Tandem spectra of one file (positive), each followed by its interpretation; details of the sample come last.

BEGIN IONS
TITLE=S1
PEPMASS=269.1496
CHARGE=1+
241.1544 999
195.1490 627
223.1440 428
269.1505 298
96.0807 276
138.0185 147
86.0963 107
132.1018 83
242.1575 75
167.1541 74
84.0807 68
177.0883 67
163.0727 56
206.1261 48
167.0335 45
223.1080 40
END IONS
Ion C13H21N2O4+, likely [M+H]+ of C13H20N2O4; structure open. Estimated probability 0.95. Retention time: 4.0 min.
Candidates for C13H20N2O4 [M+H]+, with the chance of each: 25% Gramipiperazine B, CCC(C)C1NC(=O)C2CCCC(C(=O)O)N2C1=O | 3% CC(C)CC1NC(=O)C2CCCC(C(=O)O)N2C1=O (in silico) | 72% none of these

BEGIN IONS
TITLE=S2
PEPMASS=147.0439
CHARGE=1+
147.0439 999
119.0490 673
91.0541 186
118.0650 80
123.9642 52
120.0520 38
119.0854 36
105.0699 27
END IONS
Composition C9H7O2+; not identified further. Estimated probability 1.00. Retention time: 3.9 min.

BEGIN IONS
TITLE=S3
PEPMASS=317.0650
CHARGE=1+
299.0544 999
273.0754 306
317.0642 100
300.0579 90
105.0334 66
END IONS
Composition C16H13O7+; not identified further. Estimated probability 1.00. Retention time: 4.0 min.

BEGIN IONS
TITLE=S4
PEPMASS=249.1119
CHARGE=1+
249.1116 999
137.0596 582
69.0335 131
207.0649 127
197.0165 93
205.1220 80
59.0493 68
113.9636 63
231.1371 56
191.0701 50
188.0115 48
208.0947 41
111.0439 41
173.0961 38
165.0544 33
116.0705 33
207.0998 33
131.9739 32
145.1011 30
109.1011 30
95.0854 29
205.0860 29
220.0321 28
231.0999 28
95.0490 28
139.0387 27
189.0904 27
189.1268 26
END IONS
Composition C14H17O4+; not identified further. Estimated probability 0.98. Retention time: 4.0 min.
Candidates for C14H16O4 [M+H]+, with the chance of each: 15% Citreovirenone, COc1cc(O)cc(CC2=CC(=O)CC(C)O2)c1 | 4% Deacetylmycoepoxydiene, CC1C2C=CC=CC(O2)C1C1OC(=O)C=CC1O | 3% [2-methoxy-4-(2-oxopropyl)phenyl] 2-methylprop-2-enoate, C=C(C)C(=O)Oc1ccc(CC(C)=O)cc1OC | 78% none of these

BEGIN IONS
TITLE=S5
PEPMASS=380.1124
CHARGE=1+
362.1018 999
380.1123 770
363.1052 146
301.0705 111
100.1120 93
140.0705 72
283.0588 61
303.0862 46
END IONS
Ion formula probably C21H18NO6+. Estimated probability 0.84. Retention time: 4.0 min.

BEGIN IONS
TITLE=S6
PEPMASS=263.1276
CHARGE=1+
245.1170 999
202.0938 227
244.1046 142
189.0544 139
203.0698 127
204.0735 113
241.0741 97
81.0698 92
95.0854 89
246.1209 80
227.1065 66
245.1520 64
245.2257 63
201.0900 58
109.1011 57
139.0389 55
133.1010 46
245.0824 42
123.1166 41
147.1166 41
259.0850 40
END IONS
Composition C15H19O4+; not identified further. Estimated probability 0.98. Retention time: 4.0 min.

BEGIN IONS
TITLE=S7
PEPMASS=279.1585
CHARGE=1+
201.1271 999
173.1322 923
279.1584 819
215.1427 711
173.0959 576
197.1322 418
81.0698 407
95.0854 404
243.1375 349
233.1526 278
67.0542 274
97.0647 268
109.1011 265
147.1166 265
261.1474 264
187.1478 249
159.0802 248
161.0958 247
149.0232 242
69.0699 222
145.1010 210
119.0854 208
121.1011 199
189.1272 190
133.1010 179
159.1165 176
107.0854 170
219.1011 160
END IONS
Ion C16H23O4+, likely [M+H]+ of C16H22O4; structure open. Estimated probability 0.91. Retention time: 4.0 min.

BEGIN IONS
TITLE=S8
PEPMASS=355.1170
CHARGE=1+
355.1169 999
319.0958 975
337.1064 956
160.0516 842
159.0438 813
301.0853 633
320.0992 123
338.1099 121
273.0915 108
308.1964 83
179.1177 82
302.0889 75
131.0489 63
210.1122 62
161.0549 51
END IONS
Composition C20H19O6+; not identified further. Estimated probability 0.94. Retention time: 4.0 min.

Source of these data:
Organism: Alternaria
Acquired on: Q Exactive
Preparation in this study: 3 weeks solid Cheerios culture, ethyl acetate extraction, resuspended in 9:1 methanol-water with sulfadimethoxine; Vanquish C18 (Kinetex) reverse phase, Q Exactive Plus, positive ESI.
Material: fungal culture extract
Extract: ethyl acetate
Time: 3 weeks
Method: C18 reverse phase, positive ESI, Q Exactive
Title: Chemical and Genetic Fungal Diversity
